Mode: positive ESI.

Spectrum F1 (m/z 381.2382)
(95.0849, 85)[C7H11+] (98.0959, 43)[C6H12N+] (105.0693, 393)[C8H9+] (109.1007, 146)[C8H13+] (118.0493, 67)[C4H8NO3+] (119.0850, 291)[C9H11+] (133.1005, 30) (145.1008, 58)[C11H13+] (169.1006, 40) (187.1477, 45)[C14H19+ loss of C6H14N2O5] (201.1631, 212)[C15H21+ loss of C5H12N2O5] (211.1472, 112) (229.1579, 484)[C16H21O+ loss of C4H12N2O4] (246.1844, 996)[C16H24NO+ loss of C4H9NO4] (247.1878, 29) (254.1744, 31) (257.1164, 29) (299.1261, 33) (303.1212, 38) (317.1368, 42) (321.1292, 44) (335.1496, 49) (345.0490, 43) (345.1304, 36) (349.1405, 53) (363.0566, 34) (363.1394, 65) (381.2345, 999)[precursor]
Interpretation: Formula only (level 4): C20H32N2O5, [M+H]+. RT 281 s.

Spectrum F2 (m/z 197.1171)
(93.0694, 12)[C7H9+ loss of C4H8O3] (107.0850, 66)[C8H11+ loss of C3H6O3] (109.0643, 12)[C7H9O+ loss of C4H8O2] (109.1005, 18)[C8H13+ loss of C3H4O3] (119.0852, 8)[C9H11+ loss of C2H6O3] (121.0646, 11)[C8H9O+ loss of C3H8O2] (123.0799, 10)[C8H11O+ loss of C3H6O2] (133.1006, 57)[C10H13+ loss of CH2O2 + H2O] (135.1163, 226)[C10H15+ loss of CH2O3] (137.0591, 21)[C8H9O2+ loss of C3H8O] (137.0955, 25)[C9H13O+ loss of C2H4O2] (151.0751, 13)[C9H11O2+ loss of C2H6O] (151.1112, 29)[C10H15O+ loss of CH2O2] (155.0699, 8) (155.0850, 9) (161.0955, 105)[C11H13O+ loss of 2 H2O] (163.0538, 18) (165.0546, 7) (169.0641, 11) (169.1005, 35) (173.0379, 14) (177.0331, 11) (179.1060, 594)[C11H15O2+ loss of H2O] (182.1093, 10) (185.0377, 39) (187.0536, 49) (191.0484, 36) (197.1181, 999)[precursor]
Interpretation: C11H16O3, [M+H]+: Loliolide or an isomer (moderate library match). CC1(C)CC(O)CC2(C)OC(=O)C=C12. (Benzofurans). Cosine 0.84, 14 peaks. RT 239 s.

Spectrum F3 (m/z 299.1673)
(81.0694, 48)[C6H9+] (83.0850, 25)[C6H11+] (93.0693, 41)[C7H9+] (95.0850, 63)[C7H11+] (105.0693, 17)[C8H9+ loss of C8H18O3S] (107.0850, 47)[C8H11+ loss of C8H16O3S] (109.1007, 20)[C8H13+ loss of C8H14O3S] (119.0156, 30)[C4H7O2S+ loss of C12H20O] (121.0643, 32)[C8H9O+ loss of C8H18O2S] (121.1007, 42)[C9H13+ loss of C7H14O3S] (123.1163, 100)[C9H15+ loss of C7H12O3S] (131.0156, 75)[C5H7O2S+ loss of C11H20O] (131.0849, 21)[C10H11+ loss of C6H16O3S] (135.0800, 26)[C9H11O+ loss of C7H16O2S] (135.1164, 25)[C10H15+ loss of C6H12O3S] (143.0157, 86)[C6H7O2S+ loss of C10H20O] (149.1319, 51)[C11H17+ loss of C5H10O3S] (151.0748, 26)[C9H11O2+ loss of C7H16OS] (161.0263, 31)[C6H9O3S+ loss of C10H18] (163.0748, 60)[C10H11O2+ loss of C6H16OS] (163.1476, 53)[C12H19+ loss of C4H8O3S] (173.1319, 151)[C13H17+ loss of C3H10O3S] (177.0903, 22)[C11H13O2+ loss of C5H14OS] (187.1476, 39)[C14H19+ loss of C2H8O3S] (191.1422, 34)[C13H19O+ loss of C3H8O2S] (211.0779, 18)[C11H15O2S+ loss of C5H12O] (233.1530, 64)[C15H21O2+ loss of CH6OS] (299.1663, 999)[precursor]
Interpretation: Ion formula probably C16H27O3S+. Confidence 0.75. RT 229 s.

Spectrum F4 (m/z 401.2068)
(74.0597, 41)[C3H8NO+] (100.0390, 8) (135.0802, 72)[C9H11O+] (147.0802, 10) (161.0959, 54)[C11H13O+] (173.0959, 130)[C12H13O+] (174.0993, 13) (190.1224, 10) (208.1331, 19) (234.1122, 800)[C13H16NO3+ loss of C9H13NO2] (235.1154, 100) (383.1958, 13) (401.2062, 999)[precursor]
Interpretation: Ion C22H29N2O5+, likely [M+H]+ of C22H28N2O5; structure open. Confidence 0.87. RT 312 s.
Structure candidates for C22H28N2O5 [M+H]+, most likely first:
CC(Cc1ccc(OCC2CNC(=O)O2)cc1)NCC(O)COc1ccccc1 (in silico) 0.20
something else 0.80

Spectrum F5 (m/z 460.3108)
(86.0963, 43) (87.0438, 24) (89.0592, 774)[C4H9O2+] (103.0387, 24) (107.0697, 97)[C4H11O3+] (120.0803, 25) (124.0749, 29) (129.0543, 24) (130.0865, 33) (133.0854, 999)[C6H13O3+] (177.1116, 272)[C8H17O4+] (182.0807, 38) (221.1371, 41)[C10H21O5+] (283.1741, 31) (333.1337, 37) (368.1540, 30) (371.2285, 31) (400.1446, 37) (410.1320, 25) (414.1587, 51) (415.2535, 75)[C18H39O10+ loss of C2H7N] (416.2144, 41) (424.1432, 45) (428.1766, 53) (442.1127, 31) (442.1477, 141) (442.2029, 140) (443.1364, 40)
Interpretation: Ion C20H46NO10+, likely [M+NH4]+ of C20H42O10; structure open. Class: Organooxygen compounds. Confidence 0.93. RT 210 s.
Structure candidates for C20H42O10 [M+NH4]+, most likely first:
OCCOCCOCCOCCOCCCCOCCOCCOCCOCCO 0.48
PEG-10EO, CCOCCOCCOCCOCCOCCOCCOCCOCCOCCO 0.08
something else 0.44

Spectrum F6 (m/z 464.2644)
(91.0535, 11) (100.0750, 40)[C5H10NO+] (101.0588, 20) (117.0692, 25) (119.0848, 24) (134.0957, 18) (135.0795, 24) (138.0910, 15) (180.1012, 41)[C10H14NO2+] (216.1381, 19) (234.1483, 827)[C14H20NO2+] (235.1516, 164) (252.1585, 14) (358.1851, 549)[C17H28NO7+ loss of C8H10] (359.1886, 142) (446.2508, 23) (464.2627, 999)[precursor]
Interpretation: Ion formula probably C25H38NO7+. Confidence 0.54. RT 277 s.

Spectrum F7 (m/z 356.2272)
(89.0591, 205)[C4H9O2+] (103.0380, 24) (117.0540, 999)[C5H9O3+] (118.0575, 38) (124.0744, 23) (133.0852, 254)[C6H13O3+] (161.0800, 141)[C7H13O4+ loss of C8H21NO4] (177.1111, 89)[C8H17O4+ loss of C7H17NO4] (179.1051, 30) (223.1156, 27) (278.0999, 30) (282.1670, 26) (283.1309, 24) (292.1155, 41) (296.1112, 38) (297.1108, 26) (306.0941, 32) (310.1272, 58) (311.1281, 30) (311.1691, 170)[C13H27O8+ loss of C2H7N] (320.1113, 52) (324.1038, 40) (324.1413, 23) (338.1211, 116) (338.1573, 82) (338.1938, 51) (339.1255, 64) (339.1591, 29)
Interpretation: Ion C15H34NO8+, likely [M+NH4]+ of C15H30O8; structure open. Confidence 0.93. RT 203 s.
Structure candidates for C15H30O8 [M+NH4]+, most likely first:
CCOCCOCCOCCOCCOCCOCC(=O)OC 0.11
CCOC(=O)CCOCCOCCOCCOCCOCCO 0.03
something else 0.86

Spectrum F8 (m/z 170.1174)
(55.0541, 13) (67.0536, 27)[C5H7+ loss of C4H9NO2] (69.0328, 16) (79.0537, 47)[C6H7+ loss of C3H9NO2] (81.0693, 18) (83.0849, 113)[C6H11+ loss of C3H5NO2] (86.0595, 30)[C4H8NO+ loss of C5H8O] (93.0693, 53)[C7H9+ loss of C2H7NO2] (97.1005, 318)[C7H13+ loss of C2H3NO2] (100.0751, 25)[C5H10NO+ loss of C4H6O] (100.1115, 28)[C6H14N+ loss of C3H2O2] (107.0849, 346)[C8H11+ loss of CH5NO2] (109.1004, 48)[C8H13+ loss of CH3NO2] (111.0800, 20) (117.0691, 14) (124.0835, 13) (124.1115, 173)[C8H14N+ loss of CH2O2] (125.0954, 531)[C8H13O+ loss of CH3NO] (128.0700, 9) (135.0798, 281)[C9H11O+ loss of H2O + NH3] (138.0004, 8) (138.0908, 10) (142.1220, 413)[C8H16NO+ loss of CO] (143.1058, 23)[C8H15O2+ loss of HCN] (152.1063, 161)[C9H14NO+ loss of H2O] (153.0903, 232)[C9H13O2+ loss of NH3] (155.0849, 23) (170.1174, 999)[precursor]
Interpretation: The ion is C9H16NO2+. Confidence 1.00. RT 293 s.

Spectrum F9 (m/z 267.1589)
(153.0907, 14) (161.0958, 15) (165.0907, 29)[C10H13O2+ loss of C5H10O2] (181.0854, 17)[C10H13O3+ loss of C5H10O] (183.1011, 377)[C10H15O3+ loss of C5H8O] (189.0902, 21)[C12H13O2+ loss of C3H10O2] (193.0859, 32)[C11H13O3+ loss of C4H10O] (203.1053, 15) (207.0650, 12) (207.1007, 39)[C12H15O3+ loss of C3H8O] (207.1174, 19) (211.1111, 19) (221.0953, 16) (221.1161, 40)[C13H17O3+ loss of C2H6O] (221.1338, 27) (225.0930, 16) (225.1280, 19) (231.1007, 15) (231.1373, 17)[C15H19O2+ loss of 2 H2O] (235.0933, 19) (239.0694, 14) (239.1061, 39) (239.1423, 39) (249.0898, 13) (249.1067, 30) (249.1271, 14) (249.1446, 67) (267.1577, 999)[precursor]
Interpretation: Ion C15H23O4+, likely [M+H]+ of C15H22O4; structure open. Confidence 0.91. RT 290 s.

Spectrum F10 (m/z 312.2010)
(87.0435, 999)[C4H7O2+] (89.0591, 46)[C4H9O2+] (113.0591, 40)[C6H9O2+ loss of C7H21NO5] (131.0697, 150)[C6H11O3+ loss of C7H19NO4] (133.0856, 21) (157.0854, 57)[C8H13O3+ loss of C5H17NO4] (175.0958, 439) (182.0442, 41) (200.0547, 73) (219.1222, 21) (232.0958, 35) (248.1271, 17) (250.1064, 25) (252.1221, 21) (263.1480, 73)[C12H23O6+ loss of CH7NO] (266.1385, 21) (266.9503, 19) (270.1335, 18) (276.0851, 18) (276.1215, 18) (280.0814, 19) (280.1161, 20) (280.1743, 111)[C12H26NO6+ loss of CH4O] (281.1593, 21) (294.0960, 31) (294.1327, 63) (294.1696, 27) (294.2055, 17)
Interpretation: Ion C13H30NO7+, likely [M+NH4]+ of C13H26O7; structure open. Class: Organooxygen compounds. Confidence 0.97. RT 217 s.
Structure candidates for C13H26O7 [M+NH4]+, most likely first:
COCCOCCOCCOCCOCCOC(C)=O 0.18
2-methoxy-1,4,7,10,13,16-hexaoxacyclooctadecane, COC1COCCOCCOCCOCCOCCO1 0.07
COCCOCCOCCOCCOCCOCC=O 0.03
something else 0.72

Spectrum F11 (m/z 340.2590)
(96.0802, 17) (114.0908, 27) (209.1642, 153)[C12H21N2O+ loss of C6H13NO2] (210.1673, 16) (226.1906, 27) (227.1747, 167)[C12H23N2O2+ loss of C6H11NO] (228.1777, 17) (322.2477, 999)[C18H32N3O2+ loss of H2O] (323.2510, 169) (340.2581, 871)[precursor]
Interpretation: The ion is C18H34N3O3+. Class: Lactams. Confidence 1.00. RT 201 s.

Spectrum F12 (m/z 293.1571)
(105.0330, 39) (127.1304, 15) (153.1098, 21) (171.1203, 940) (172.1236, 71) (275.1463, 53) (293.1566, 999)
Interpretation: No confident match or formula. RT 206 s.

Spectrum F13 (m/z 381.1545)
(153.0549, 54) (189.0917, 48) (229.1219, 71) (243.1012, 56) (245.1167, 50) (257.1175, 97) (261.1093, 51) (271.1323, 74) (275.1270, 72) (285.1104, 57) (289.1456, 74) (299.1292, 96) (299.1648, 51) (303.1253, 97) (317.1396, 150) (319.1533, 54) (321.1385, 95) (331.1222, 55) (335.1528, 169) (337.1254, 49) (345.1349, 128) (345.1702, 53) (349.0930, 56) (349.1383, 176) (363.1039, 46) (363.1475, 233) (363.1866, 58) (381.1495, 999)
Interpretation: Unassigned. RT 268 s.

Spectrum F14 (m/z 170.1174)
(67.0538, 21)[C5H7+ loss of C4H9NO2] (79.0537, 32)[C6H7+ loss of C3H9NO2] (81.0695, 15)[C6H9+ loss of C3H7NO2] (83.0850, 90)[C6H11+ loss of C3H5NO2] (86.0595, 16)[C4H8NO+ loss of C5H8O] (93.0693, 42)[C7H9+ loss of C2H7NO2] (97.1006, 195)[C7H13+ loss of C2H3NO2] (100.0752, 13) (100.1115, 24)[C6H14N+ loss of C3H2O2] (107.0849, 249)[C8H11+ loss of CH5NO2] (109.1006, 40)[C8H13+ loss of CH3NO2] (110.0594, 14) (110.0675, 17) (111.0801, 14) (117.0694, 15) (124.0821, 16) (124.1115, 128)[C8H14N+ loss of CH2O2] (125.0955, 371)[C8H13O+ loss of CH3NO] (128.0703, 12) (135.0798, 200)[C9H11O+ loss of H2O + NH3] (142.1220, 303)[C8H16NO+ loss of CO] (143.1063, 17)[C8H15O2+ loss of HCN] (152.0159, 41) (152.0699, 12) (152.1064, 164)[C9H14NO+ loss of H2O] (153.0905, 167)[C9H13O2+ loss of NH3] (155.0848, 13) (170.1171, 999)[precursor]
Interpretation: The ion is C9H16NO2+. Confidence 1.00. RT 211 s.

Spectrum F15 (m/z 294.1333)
(124.0747, 17) (138.0906, 22)[C8H12NO+ loss of C7H8O4] (139.0381, 14) (150.0909, 59)[C9H12NO+ loss of C6H8O4] (166.0845, 17) (188.1057, 15) (192.0996, 14) (197.1162, 22)[C11H17O3+ loss of C4H3NO2] (202.1214, 15) (216.1010, 18) (220.0956, 26)[C12H14NO3+ loss of C3H6O2] (220.1326, 13) (230.1167, 31)[C14H16NO2+ loss of CH2O2 + H2O] (231.1200, 42) (234.0751, 25)[C12H12NO4+ loss of C3H8O] (234.1108, 74)[C13H16NO3+ loss of C2H4O2] (248.0895, 21) (248.1268, 100)[C14H18NO3+ loss of CH2O2] (258.1118, 113)[C15H16NO3+ loss of 2 H2O] (262.0697, 38) (262.1058, 82)[C14H16NO4+ loss of CH4O] (262.1434, 43) (276.0854, 65) (276.1220, 473)[C15H18NO4+ loss of H2O] (276.1610, 62) (276.1945, 21) (276.2310, 92) (294.1323, 999)[precursor]
Interpretation: Ion C15H20NO5+, likely [M+H]+ of C15H19NO5; structure open. Confidence 0.88. RT 260 s.

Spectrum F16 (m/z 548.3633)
(62.0837, 13) (87.0438, 72)[C4H7O2+] (89.0593, 821)[C4H9O2+] (91.1242, 12) (95.0489, 20) (107.0699, 61)[C4H11O3+] (130.0858, 22) (131.0697, 45)[C6H11O3+] (133.0855, 999)[C6H13O3+] (175.0962, 24) (177.1116, 204)[C8H17O4+] (221.1371, 24) (235.1102, 15) (239.1474, 27) (246.1122, 14) (289.1223, 15) (306.2111, 14) (381.7996, 12) (385.7249, 14) (401.1076, 21) (402.1066, 44) (408.9049, 14) (423.4038, 23) (494.9599, 15) (512.2136, 15) (530.1619, 23) (530.2266, 33) (546.7669, 15)
Interpretation: Ion C24H54NO12+, likely [M+NH4]+ of C24H50O12; structure open. Class: Organooxygen compounds. Confidence 0.94. RT 232 s.
Structure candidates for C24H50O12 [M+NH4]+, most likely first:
CCOCCOCCOCCOCCOCCOCCOCCOCCOCCOCCOCCO (in silico) 0.13
something else 0.87

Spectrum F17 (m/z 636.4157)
(73.0643, 15) (87.0435, 122)[C4H7O2+] (88.0467, 10) (89.0592, 999)[C4H9O2+] (90.0623, 31) (107.0697, 74)[C4H11O3+] (117.0908, 24) (130.0851, 18) (131.0696, 64)[C6H11O3+] (133.0853, 985)[C6H13O3+] (134.0887, 39) (135.1001, 10) (151.0953, 22) (175.0958, 38) (177.1115, 228)[C8H17O4+] (178.1140, 15) (221.1370, 13) (239.1461, 11)
Interpretation: Ion C28H62NO14+, likely [M+NH4]+ of C28H58O14; structure open. Class: Organooxygen compounds. Confidence 0.94. RT 250 s.
Structure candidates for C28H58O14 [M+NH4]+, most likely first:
CCOCCOCCOCCOCCOCCOCCOCCOCCOCCOCCOCCOCCOCCO 0.19
OCCOCCOCCOCCOCCOCCOCCCCOCCOCCOCCOCCOCCOCCO (in silico) 0.13
something else 0.68

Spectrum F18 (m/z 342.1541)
(67.0538, 103)[C5H7+] (80.0489, 427)[C5H6N+] (98.0594, 302)[C5H8NO+] (99.0798, 93)[C6H11O+] (118.0647, 63)[C8H8N+] (125.0589, 131)[C7H9O2+] (140.0701, 78)[C7H10NO2+] (143.0698, 107)[C7H11O3+ loss of C9H13NO4] (158.0805, 117)[C7H12NO3+ loss of C9H12O4] (160.0748, 206)[C10H10NO+ loss of C6H14O6] (178.0848, 94)[C10H12NO2+ loss of C6H12O5] (184.0596, 156)[C8H10NO4+ loss of C8H14O3] (192.1013, 123)[C11H14NO2+ loss of C5H10O5] (204.1004, 68)[C12H14NO2+ loss of C4H10O5] (210.1116, 126)[C11H16NO3+ loss of C5H8O4] (214.1426, 71)[C11H20NO3+ loss of C5H4O4] (229.1538, 86) (250.1066, 107)[C13H16NO4+ loss of C3H8O3] (256.1900, 67) (264.1222, 97)[C14H18NO4+ loss of C2H6O3] (274.1994, 156) (282.1322, 999)[C14H20NO5+ loss of C2H4O2] (296.1495, 60) (306.1324, 85)[C16H20NO5+ loss of 2 H2O] (310.0978, 59) (310.1251, 69) (324.1062, 75) (324.1417, 192)[C16H22NO6+ loss of H2O]
Interpretation: The ion is C16H24NO7+. Confidence 0.99. RT 212 s.

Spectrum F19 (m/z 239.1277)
(85.0279, 241)[C4H5O2+ loss of C9H14O2] (89.0592, 513)[C4H9O2+ loss of C9H10O2] (97.0643, 516)[C6H9O+ loss of C7H10O3] (109.1005, 112)[C8H13+ loss of C5H6O4] (123.0436, 169)[C7H7O2+ loss of C6H12O2] (123.0803, 148)[C8H11O+ loss of C5H8O3] (133.0855, 327)[C6H13O3+ loss of C7H6O] (137.0955, 143)[C9H13O+ loss of C4H6O3] (139.0746, 110)[C8H11O2+ loss of C5H8O2] (153.0905, 316)[C9H13O2+ loss of C4H6O2] (161.0955, 155)[C11H13O+ loss of C2H6O3] (163.0747, 261)[C10H11O2+ loss of C3H8O2] (175.1113, 124)[C12H15O+ loss of CH2O2 + H2O] (179.0705, 130) (179.1058, 417)[C11H15O2+ loss of C2H4O2] (181.0853, 999)[C10H13O3+ loss of C3H6O] (183.1159, 118) (193.0868, 118) (193.1217, 385)[C12H17O2+ loss of CH2O2] (197.0957, 126) (197.1165, 112)[C11H17O3+ loss of C2H2O] (197.1326, 107) (203.1062, 177)[C13H15O2+ loss of 2 H2O] (211.0730, 109) (211.1114, 306) (211.1473, 133) (221.1172, 347)[C13H17O3+ loss of H2O] (239.1257, 825)[precursor]
Interpretation: The ion is C13H19O4+. Confidence 0.99. RT 305 s.

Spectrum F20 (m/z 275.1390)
(93.0693, 16)[C7H9+ loss of C8H10N2O3] (108.0807, 26)[C7H10N+ loss of C8H9NO3] (136.0754, 260)[C8H10NO+ loss of C7H9NO2] (152.0703, 130)[C8H10NO2+ loss of C7H9NO] (173.0957, 18)[C12H13O+ loss of C3H6N2O2] (183.1168, 11)[C14H15+ loss of CH4N2O3] (187.0750, 12)[C12H11O2+ loss of C3H8N2O] (187.1113, 30)[C13H15O+ loss of C2H4N2O2] (201.0904, 23)[C13H13O2+ loss of C2H6N2O] (201.1269, 27)[C14H17O+ loss of CH2N2O2] (211.1112, 17) (215.0681, 14) (215.1053, 45)[C14H15O2+ loss of CH4N2O] (215.1427, 17) (217.1222, 11)[C14H17O2+ loss of CH2N2O] (229.0835, 18) (229.1211, 62) (229.1558, 23) (230.1165, 20)[C14H16NO2+ loss of CH3NO] (232.1326, 12)[C14H18NO2+ loss of HNCO] (233.1137, 20) (247.1099, 11) (247.1472, 60) (257.0909, 21) (257.1214, 38) (257.1541, 30) (258.1119, 48)[C15H16NO3+ loss of NH3] (275.1386, 999)[precursor]
Interpretation: Ion formula probably C15H19N2O3+. Confidence 0.63. RT 284 s.

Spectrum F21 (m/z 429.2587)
(124.0757, 31) (136.1122, 36) (142.0867, 27) (147.1170, 34) (148.0764, 41) (149.0598, 32) (149.1330, 37) (166.0854, 141)[C9H12NO2+] (175.1122, 29) (184.0974, 43) (192.1388, 42) (201.1243, 40) (202.1062, 91)[C9H16NO4+] (350.1966, 33) (357.2169, 49)[C21H29N2O3+ loss of H8O4] (364.2122, 40) (368.2058, 35) (375.2263, 233)[C21H31N2O4+ loss of 3 H2O] (376.2108, 47)[C21H30NO5+ loss of 2 H2O + NH3] (382.2229, 96) (393.2369, 670)[C21H33N2O5+ loss of 2 H2O] (394.2228, 30) (401.1715, 31) (411.2476, 999)[C21H35N2O6+ loss of H2O] (429.2591, 184)[precursor]
Interpretation: Ion C21H37N2O7+, likely [M+H]+ of C21H36N2O7; structure open. Confidence 0.94. RT 218 s.

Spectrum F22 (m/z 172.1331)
(67.0538, 150)[C5H7+ loss of C4H11NO2] (95.0850, 52)[C7H11+ loss of C2H7NO2] (109.1006, 999)[C8H13+ loss of CH5NO2] (111.0795, 33) (119.0846, 126)[C9H11+ loss of 2 H2O + NH3] (125.0948, 31) (129.0687, 32) (137.0956, 119)[C9H13O+ loss of H2O + NH3] (144.0794, 91) (144.0886, 98) (154.1220, 375)[C9H16NO+ loss of H2O] (155.1060, 551)[C9H15O2+ loss of NH3] (157.0638, 88) (157.0984, 121) (172.1326, 406)[precursor]
Interpretation: The ion is C9H18NO2+. Class: Lactones. Confidence 1.00. RT 309 s.

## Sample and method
Source given for the study: environmental samples
MS platform: LTQ Orbitrap Elite
Study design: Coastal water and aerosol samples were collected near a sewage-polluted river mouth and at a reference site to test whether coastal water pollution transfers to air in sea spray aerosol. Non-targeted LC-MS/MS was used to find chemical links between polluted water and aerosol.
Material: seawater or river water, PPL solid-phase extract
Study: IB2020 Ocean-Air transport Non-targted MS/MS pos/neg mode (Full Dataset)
